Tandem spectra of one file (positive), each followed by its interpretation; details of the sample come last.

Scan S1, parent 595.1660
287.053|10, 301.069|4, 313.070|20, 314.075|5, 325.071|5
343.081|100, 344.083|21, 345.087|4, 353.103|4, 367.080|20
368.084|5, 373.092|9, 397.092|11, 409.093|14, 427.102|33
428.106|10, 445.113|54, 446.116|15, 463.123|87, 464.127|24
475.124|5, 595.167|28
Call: Ion formula C27H31O15+; adduct and structure open. Class: Flavonoids. It comes off at 3.9 min.
Fragment ions: 595.167: precursor | 475.124: C23H23O11+ | 463.123: C22H23O11+ | 445.113: C22H21O10+ | 427.102: C22H19O9+ | 397.092: C21H17O8+ | 373.092: C19H17O8+ | 367.080: C20H15O7+ | 353.103: C20H17O6+ | 343.081: C18H15O7+ | 325.071: C18H13O6+ | 313.070: C17H13O6+

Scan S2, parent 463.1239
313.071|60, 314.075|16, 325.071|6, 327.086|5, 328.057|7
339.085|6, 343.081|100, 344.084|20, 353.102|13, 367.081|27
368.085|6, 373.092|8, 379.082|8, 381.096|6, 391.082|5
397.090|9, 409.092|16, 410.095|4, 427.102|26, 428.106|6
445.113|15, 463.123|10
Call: Ion formula C22H23O11+; adduct and structure open. It comes off at 3.9 min.
Fragment ions: 463.123: precursor | 445.113: C22H21O10+ loss of H2O | 427.102: C22H19O9+ loss of 2 H2O | 409.092: C22H17O8+ loss of 3 H2O | 397.090: C21H17O8+ loss of CH6O3 | 391.082: C22H15O7+ loss of H8O4 | 381.096: C21H17O7+ loss of CH6O4 | 379.082: C21H15O7+ loss of CH8O4 | 373.092: C19H17O8+ loss of C3H6O3 | 367.081: C20H15O7+ loss of C2H8O4 | 353.102: C20H17O6+ | 343.081: C18H15O7+ | 339.085: C19H15O6+ | 327.086: C18H15O6+ | 325.071: C18H13O6+ | 313.071: C17H13O6+

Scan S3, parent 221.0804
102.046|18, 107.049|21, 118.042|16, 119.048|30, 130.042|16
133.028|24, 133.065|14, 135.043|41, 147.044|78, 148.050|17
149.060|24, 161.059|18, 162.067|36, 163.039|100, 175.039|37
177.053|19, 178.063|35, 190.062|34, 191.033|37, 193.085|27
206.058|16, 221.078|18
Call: Ion formula C12H13O4+; adduct and structure open. Class: Cinnamic acids and derivatives. It comes off at 3.9 min.
Fragment ions: 206.058: C11H10O4+• | 193.085: C11H13O3+ loss of CO | 191.033: C10H7O4+ loss of C2H6 | 190.062: C11H10O3+• | 178.063: C10H10O3+• | 175.039: C10H7O3+ loss of C2H6O | 163.039: C9H7O3+ loss of C3H6O | 162.067: C10H10O2+• | 161.059: C10H9O2+ loss of C2H4O2 | 149.060: C9H9O2+ loss of C3H4O2 | 147.044: C9H7O2+ loss of C3H6O2 | 135.043: C8H7O2+ loss of C4H6O2 | 133.065: C9H9O+ loss of C3H4O3 | 133.028: C8H5O2+ loss of C4H8O2 | 130.042: C9H6O+• | 119.048: C8H7O+ | 118.042: C8H6O+• | 107.049: C7H7O+ | 102.046: C8H6+•

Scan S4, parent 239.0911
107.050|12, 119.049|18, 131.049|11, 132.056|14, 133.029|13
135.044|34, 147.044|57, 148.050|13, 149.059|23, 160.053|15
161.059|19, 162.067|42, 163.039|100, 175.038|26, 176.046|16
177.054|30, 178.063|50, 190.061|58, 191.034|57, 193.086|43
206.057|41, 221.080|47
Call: 3,4,5-Trimethoxycinnamic acid, C12H14O5, [M+H]+, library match (level 2). SMILES COc1cc(C=CC(=O)O)cc(OC)c1OC. It comes off at 3.9 min.
Fragment ions: 221.080: C12H13O4+ loss of H2O | 206.057: C11H10O4+• | 193.086: C11H13O3+ loss of CH2O2 | 191.034: C10H7O4+ loss of C2H8O | 178.063: C10H10O3+• | 177.054: C10H9O3+ feruloyl acylium | 176.046: C10H8O3+• | 175.038: C10H7O3+ loss of C2H8O2 | 163.039: C9H7O3+ caffeoyl acylium | 162.067: C10H10O2+• | 161.059: C10H9O2+ loss of C2H6O3 | 160.053: C10H8O2+• | 149.059: C9H9O2+ loss of C3H6O3 | 147.044: C9H7O2+ coumaroyl acylium | 135.044: C8H7O2+ | 133.029: C8H5O2+ | 132.056: C9H8O+• | 131.049: C9H7O+ | 119.049: C8H7O+ | 107.050: C7H7O+

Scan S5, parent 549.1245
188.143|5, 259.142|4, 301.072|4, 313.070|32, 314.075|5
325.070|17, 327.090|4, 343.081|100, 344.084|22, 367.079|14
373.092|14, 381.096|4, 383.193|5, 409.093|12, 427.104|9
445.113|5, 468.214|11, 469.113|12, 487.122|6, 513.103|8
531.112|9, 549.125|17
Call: Ion C25H25O14+, likely [M+H]+ of C25H24O14; structure open. It comes off at 4.0 min.
Fragment ions: 549.125: precursor | 531.112: C25H23O13+ loss of H2O | 513.103: C25H21O12+ loss of 2 H2O | 487.122: C24H23O11+ loss of CH2O3 | 469.113: C24H21O10+ loss of CH4O4 | 445.113: C22H21O10+ | 427.104: C22H19O9+ | 409.093: C22H17O8+ | 381.096: C21H17O7+ | 373.092: C19H17O8+ | 367.079: C20H15O7+ | 343.081: C18H15O7+ | 325.070: C18H13O6+ | 313.070: C17H13O6+

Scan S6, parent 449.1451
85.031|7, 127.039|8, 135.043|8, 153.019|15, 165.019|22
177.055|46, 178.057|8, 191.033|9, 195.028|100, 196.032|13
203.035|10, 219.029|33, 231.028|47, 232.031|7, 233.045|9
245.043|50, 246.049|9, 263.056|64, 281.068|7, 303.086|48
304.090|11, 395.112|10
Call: Ion C22H25O10+, likely [M+H]+ of C22H24O10; structure open. Class: Flavonoids. It comes off at 4.1 min.
Fragment ions: 395.112: C22H19O7+ loss of 3 H2O | 303.086: C16H15O6+ | 263.056: C13H11O6+ | 245.043: C13H9O5+ | 233.045: C12H9O5+ | 231.028: C12H7O5+ | 219.029: C11H7O5+ | 195.028: C9H7O5+ | 191.033: C10H7O4+ | 177.055: C10H9O3+ | 165.019: C8H5O4+ | 153.019: C7H5O4+ | 135.043: C8H7O2+ | 127.039: C6H7O3+

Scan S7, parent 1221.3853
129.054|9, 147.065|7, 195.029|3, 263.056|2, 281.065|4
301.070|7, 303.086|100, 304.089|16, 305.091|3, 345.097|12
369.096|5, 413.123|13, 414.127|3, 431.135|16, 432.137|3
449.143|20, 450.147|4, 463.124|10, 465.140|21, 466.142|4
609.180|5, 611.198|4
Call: Ion formula C56H69O30+; adduct and structure open. It comes off at 4.1 min.
Ranked candidates for C28H34O15 [2M+H]+: 30% Hesperidin, COc1ccc(C2CC(=O)c3c(O)cc(OC4OC(COC5OC(C)C(O)C(O)C5O)C(O)C(O)C4O)cc3O2)cc1O | 15% Neohesperidin, COc1ccc(C2CC(=O)c3c(O)cc(OC4OC(CO)C(O)C(O)C4OC4OC(C)C(O)C(O)C4O)cc3O2)cc1O | 4% Clematin, COc1cc(C2CC(=O)c3c(O)cc(OC4OC(COC5OC(C)C(O)C(O)C5O)C(O)C(O)C4O)cc3O2)ccc1O | 51% not listed
Fragment ions: 465.140: C22H25O11+ | 463.124: C22H23O11+ | 449.143: C22H25O10+ | 431.135: C22H23O9+ | 413.123: C22H21O8+ | 369.096: C20H17O7+ | 345.097: C18H17O7+ | 303.086: C16H15O6+ | 301.070: C16H13O6+ | 281.065: C13H13O7+ | 147.065: C6H11O4+ | 129.054: C6H9O3+

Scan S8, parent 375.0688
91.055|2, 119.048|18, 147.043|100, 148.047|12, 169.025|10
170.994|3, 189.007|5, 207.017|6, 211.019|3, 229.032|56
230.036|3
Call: Ion C16H16NaO9+, likely [M+Na]+ of C16H16O9; structure open. It comes off at 4.2 min.
Ranked candidates for C16H16O9 [M+Na]+: 10% COC(=O)C(CC(=O)O)C(OC(=O)C=Cc1ccc(O)cc1)C(=O)O (in silico) | 9% COC(=O)CC(C(=O)O)C(OC(=O)C=Cc1ccc(O)cc1)C(=O)O | 81% not listed
Fragment ions: 229.032: C7H10NaO7+ | 169.025: C9H6NaO2+ | 147.043: C9H7O2+ | 119.048: C8H7O+

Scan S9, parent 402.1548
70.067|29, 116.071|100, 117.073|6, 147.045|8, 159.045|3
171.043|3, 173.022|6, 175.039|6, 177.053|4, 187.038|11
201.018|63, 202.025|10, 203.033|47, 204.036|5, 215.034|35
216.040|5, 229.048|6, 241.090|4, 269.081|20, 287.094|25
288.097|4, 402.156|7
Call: Ion C21H24NO7+, likely [M+H]+ of C21H23NO7; structure open. It comes off at 4.2 min.
Fragment ions: 402.156: precursor | 287.094: C19H13NO2+• | 269.081: C16H13O4+ | 215.034: C12H7O4+ | 175.039: C10H7O3+ | 147.045: C9H7O2+ | 116.071: C5H10NO2+

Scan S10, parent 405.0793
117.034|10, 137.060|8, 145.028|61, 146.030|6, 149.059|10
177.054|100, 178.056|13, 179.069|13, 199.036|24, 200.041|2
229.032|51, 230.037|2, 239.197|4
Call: Ion C17H18NaO10+, likely [M+Na]+ of C17H18O10; structure open. It comes off at 4.3 min.
Ranked candidates for C17H18O10 [M+Na]+: 21% COC(=O)C(O)C1OC(=O)C(O)C1OC(=O)C=Cc1ccc(O)c(OC)c1 | 9% COC(=O)C(CC(=O)O)C(OC(=O)C=Cc1ccc(O)c(OC)c1)C(=O)O (in silico) | 3% COC(=O)C(OC(=O)C=Cc1ccc(O)c(OC)c1)C(CC(=O)O)C(=O)O (in silico) | 67% not listed
Fragment ions: 229.032: C7H10NaO7+ | 199.036: C10H8NaO3+ | 179.069: C10H11O3+ | 177.054: C10H9O3+ | 149.059: C9H9O2+ | 145.028: C9H5O2+ | 137.060: C8H9O2+

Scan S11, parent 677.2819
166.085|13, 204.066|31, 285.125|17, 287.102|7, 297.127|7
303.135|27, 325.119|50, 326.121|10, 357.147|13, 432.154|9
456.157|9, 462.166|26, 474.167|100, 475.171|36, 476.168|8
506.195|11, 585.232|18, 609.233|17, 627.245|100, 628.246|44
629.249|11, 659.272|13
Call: Ion C35H41N4O10+, likely [M+H]+ of C35H40N4O10; structure open. It comes off at 4.5 min.
Ranked candidates for C35H40N4O10 [M+H]+: 11% Ep-PxB-3, COC(=O)C1C(=O)c2c([nH]c(Cc3[nH]c(C=O)c(C)c3CCO)c2C)C1c1[nH]c(C=C2NC(=O)C(C(O)CO)=C2C)c(C)c1CCC(=O)O (in silico) | 89% not listed
Fragment ions: 659.272: C35H39N4O9+ loss of H2O | 627.245: C34H35N4O8+ loss of CH6O2 | 609.233: C34H33N4O7+ loss of CH8O3 | 585.232: C32H33N4O7+ loss of C3H8O3 | 506.195: C32H28NO5+ | 462.166: C25H24N3O6+ | 432.154: C24H22N3O5+ | 357.147: C24H21O3+ | 325.119: C18H17N2O4+ | 303.135: C16H19N2O4+ | 297.127: C22H17O+ | 287.102: C15H15N2O4+ | 285.125: C19H15N3+• | 204.066: C11H10NO3+ | 166.085: C7H10N4O+•

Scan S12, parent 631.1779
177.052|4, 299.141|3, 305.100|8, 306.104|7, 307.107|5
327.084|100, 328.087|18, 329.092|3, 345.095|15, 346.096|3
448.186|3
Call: Ion formula C32H32NaO12+; adduct and structure open. It comes off at 4.5 min.
Fragment ions: 345.095: C16H18NaO7+ | 327.084: C16H16NaO6+ | 177.052: C8H10NaO3+

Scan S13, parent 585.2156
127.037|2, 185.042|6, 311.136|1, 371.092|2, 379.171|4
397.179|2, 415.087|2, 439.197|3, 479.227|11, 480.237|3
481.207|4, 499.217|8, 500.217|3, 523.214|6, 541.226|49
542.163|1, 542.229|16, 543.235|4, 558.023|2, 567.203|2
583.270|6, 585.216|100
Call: Ion C25H38NaO14+, likely [M+Na]+ of C25H38O14; structure open. It comes off at 4.6 min.
Fragment ions: 567.203: C25H36NaO13+ loss of H2O | 541.226: C24H38NaO12+ loss of CO2 | 523.214: C24H36NaO11+ loss of CH2O3 | 481.207: C24H33O10+ | 439.197: C22H31O9+ | 379.171: C18H28NaO7+ | 185.042: C6H10NaO5+

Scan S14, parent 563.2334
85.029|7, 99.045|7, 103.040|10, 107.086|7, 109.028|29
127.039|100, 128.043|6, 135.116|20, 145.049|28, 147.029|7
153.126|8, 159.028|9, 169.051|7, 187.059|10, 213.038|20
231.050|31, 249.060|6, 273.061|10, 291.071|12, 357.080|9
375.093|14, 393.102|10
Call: Ion C25H39O14+, likely [M+H]+ of C25H38O14; structure open. It comes off at 4.6 min.
Fragment ions: 393.102: C15H21O12+ | 375.093: C15H19O11+ | 357.080: C15H17O10+ | 291.071: C11H15O9+ | 273.061: C11H13O8+ | 249.060: C9H13O8+ | 231.050: C9H11O7+ | 213.038: C9H9O6+ | 159.028: C6H7O5+ | 147.029: C5H7O5+ | 145.049: C6H9O4+ | 135.116: C10H15+ | 127.039: C6H7O3+ | 109.028: C6H5O2+ | 107.086: C8H11+ | 85.029: C4H5O2+

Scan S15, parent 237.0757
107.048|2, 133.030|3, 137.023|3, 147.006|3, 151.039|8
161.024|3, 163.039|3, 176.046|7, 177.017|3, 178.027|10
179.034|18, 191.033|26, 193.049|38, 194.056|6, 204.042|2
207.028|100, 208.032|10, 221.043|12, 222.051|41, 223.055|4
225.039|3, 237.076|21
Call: Ion C12H13O5+, likely [M+H]+ of C12H12O5; structure open. Class: Coumarins and derivatives. It comes off at 4.8 min.
Ranked candidates for C12H12O5 [M+H]+: 26% 5,7,8-Trimethoxycoumarin, COc1cc(OC)c2ccc(=O)oc2c1OC | 14% 5,6,7-Trimethoxycoumarin, COc1cc2oc(=O)ccc2c(OC)c1OC | 3% 5,6,7-trimethoxyisochromen-1-one, COc1cc2c(=O)occc2c(OC)c1OC | 57% not listed
Fragment ions: 237.076: precursor | 222.051: C11H10O5+• | 221.043: C11H9O5+ loss of CH4 | 207.028: C10H7O5+ loss of C2H6 | 193.049: C10H9O4+ loss of C2H4O | 191.033: C10H7O4+ loss of C2H6O | 179.034: C9H7O4+ loss of C3H6O | 151.039: C8H7O3+ loss of C4H6O2

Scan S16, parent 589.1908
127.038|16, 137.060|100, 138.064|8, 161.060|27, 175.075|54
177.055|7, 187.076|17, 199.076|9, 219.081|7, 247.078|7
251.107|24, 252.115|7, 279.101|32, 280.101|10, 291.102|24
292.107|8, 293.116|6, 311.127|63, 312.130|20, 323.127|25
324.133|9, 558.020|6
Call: Ion formula C29H33O13+; adduct and structure open. It comes off at 4.9 min.
Fragment ions: 323.127: C20H19O4+ | 311.127: C19H19O4+ | 293.116: C19H17O3+ | 291.102: C19H15O3+ | 279.101: C18H15O3+ | 251.107: C17H15O2+ | 199.076: C13H11O2+ | 187.076: C12H11O2+ | 177.055: C10H9O3+ | 175.075: C11H11O2+ | 161.060: C10H9O2+ | 137.060: C8H9O2+ | 127.038: C6H7O3+

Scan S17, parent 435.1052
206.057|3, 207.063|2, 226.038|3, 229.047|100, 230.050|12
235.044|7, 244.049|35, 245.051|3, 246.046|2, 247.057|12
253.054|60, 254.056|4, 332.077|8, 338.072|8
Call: Ion formula C22H20NaO8+; adduct and structure open. It comes off at 5.1 min.
Fragment ions: 247.057: C11H12NaO5+ | 244.049: C15H9NaO2+• | 235.044: C8H11O8+ | 229.047: C11H10NaO4+

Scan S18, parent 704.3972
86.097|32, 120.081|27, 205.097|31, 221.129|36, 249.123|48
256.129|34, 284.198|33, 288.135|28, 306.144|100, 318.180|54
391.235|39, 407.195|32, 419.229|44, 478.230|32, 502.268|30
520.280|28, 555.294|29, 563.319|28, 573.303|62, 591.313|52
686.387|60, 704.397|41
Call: Ion C34H54N7O9+, likely [M+H]+ of C34H53N7O9; structure open. It comes off at 5.2 min.
Fragment ions: 704.397: precursor | 686.387: C34H52N7O8+ loss of H2O | 591.313: C28H43N6O8+ | 502.268: C27H38N2O7+• | 478.230: C22H32N5O7+ | 419.229: C21H31N4O5+ | 318.180: C17H24N3O3+ | 306.144: C15H20N3O4+ | 288.135: C15H18N3O3+ | 249.123: C13H17N2O3+ | 221.129: C12H17N2O2+ | 205.097: C11H13N2O2+ | 120.081: C8H10N+ | 86.097: C5H12N+

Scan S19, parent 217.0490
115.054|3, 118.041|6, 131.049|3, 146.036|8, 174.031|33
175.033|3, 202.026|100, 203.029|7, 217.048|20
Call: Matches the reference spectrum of Bergapten. Formula C12H8O4, ion [M+H]+, structure COc1c2ccoc2cc2oc(=O)ccc12. The spectrum does not separate it from Isobergaptene (COc1cc2occc2c2oc(=O)ccc12). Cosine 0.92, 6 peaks. It comes off at 5.2 min.
Fragment ions: 217.048: precursor | 202.026: C11H6O4+• | 174.031: C10H6O3+• | 131.049: C9H7O+ loss of C3H2O3 | 115.054: C9H7+

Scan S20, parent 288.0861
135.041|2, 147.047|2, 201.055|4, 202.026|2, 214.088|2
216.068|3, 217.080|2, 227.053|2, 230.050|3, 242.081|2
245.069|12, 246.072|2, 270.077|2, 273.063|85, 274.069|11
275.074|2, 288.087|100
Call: Ion C15H14NO5+, likely [M+H]+ of C15H13NO5; structure open. It comes off at 5.2 min.
Fragment ions: 288.087: precursor | 273.063: C14H11NO5+• | 201.055: C12H9O3+ loss of C3H5NO2

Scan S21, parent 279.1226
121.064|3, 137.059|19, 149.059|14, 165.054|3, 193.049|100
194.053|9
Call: Ion formula C15H19O5+; adduct and structure open. It comes off at 5.2 min.
Fragment ions: 193.049: C10H9O4+ loss of C5H10O | 149.059: C9H9O2+ | 137.059: C8H9O2+

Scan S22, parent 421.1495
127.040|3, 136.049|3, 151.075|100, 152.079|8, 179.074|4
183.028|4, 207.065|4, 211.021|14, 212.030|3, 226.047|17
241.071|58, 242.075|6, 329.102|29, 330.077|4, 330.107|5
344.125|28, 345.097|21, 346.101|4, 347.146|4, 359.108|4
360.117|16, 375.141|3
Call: Ion formula C21H25O9+; adduct and structure open. It comes off at 5.3 min.
Fragment ions: 345.097: C18H17O7+ loss of C3H8O2 | 344.125: C19H20O6+• | 329.102: C18H17O6+ loss of C3H8O3 | 241.071: C11H13O6+ | 226.047: C10H10O6+• | 207.065: C11H11O4+ | 151.075: C9H11O2+

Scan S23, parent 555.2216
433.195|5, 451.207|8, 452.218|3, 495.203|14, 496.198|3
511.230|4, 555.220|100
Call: Ion C28H36NaO10+, likely [M+Na]+ of C28H36O10; structure open. This ion alone may not settle the call. It comes off at 5.6 min.
Fragment ions: 555.220: precursor | 511.230: C27H36NaO8+ loss of CO2 | 495.203: C28H31O8+ loss of H5NaO2 | 451.207: C25H32NaO6+

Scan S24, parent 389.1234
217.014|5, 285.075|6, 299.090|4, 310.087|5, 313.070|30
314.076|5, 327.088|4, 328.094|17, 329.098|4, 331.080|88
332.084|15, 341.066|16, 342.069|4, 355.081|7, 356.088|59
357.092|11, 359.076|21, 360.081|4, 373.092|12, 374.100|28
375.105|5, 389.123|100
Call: Formula C20H20O8, ion [M+H]+. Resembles Artemetin (COc1ccc(-c2oc3cc(OC)c(OC)c(O)c3c(=O)c2OC)cc1OC) but not peak for peak; possibly an isomer. It comes off at 5.8 min.
Fragment ions: 389.123: precursor | 374.100: C19H18O8+• | 373.092: C19H17O8+ loss of CH4 | 359.076: C18H15O8+ loss of C2H6 | 356.088: C19H16O7+• | 355.081: C19H15O7+ loss of CH6O | 341.066: C18H13O7+ loss of C2H8O | 331.080: C17H15O7+ loss of C3H6O | 328.094: C18H16O6+• | 313.070: C17H13O6+ loss of C3H8O2 | 299.090: C17H15O5+ loss of C3H6O3 | 285.075: C16H13O5+

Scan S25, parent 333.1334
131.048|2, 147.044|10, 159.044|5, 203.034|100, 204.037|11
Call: Ion C18H21O6+, likely [M+H]+ of C18H20O6; structure open. It comes off at 5.8 min.
Ranked candidates for C18H20O6 [M+H]+: 30% CCOC(C)(C)C(O)COc1c2ccoc2cc2oc(=O)ccc12 | 3% CCOC(COc1c2ccoc2cc2oc(=O)ccc12)C(C)(C)O (in silico) | 67% not listed
Fragment ions: 203.034: C11H7O4+ | 159.044: C10H7O2+ | 147.044: C9H7O2+

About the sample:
Source given for the study: food metagenome
Instrument: maXis
Preparation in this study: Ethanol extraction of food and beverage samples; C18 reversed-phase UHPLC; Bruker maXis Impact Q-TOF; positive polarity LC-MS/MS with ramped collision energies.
Extract: ethanol
Material: food and beverage
Method: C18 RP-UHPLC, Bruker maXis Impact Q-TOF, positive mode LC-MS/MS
Title: Global Foodomics dataset 3500
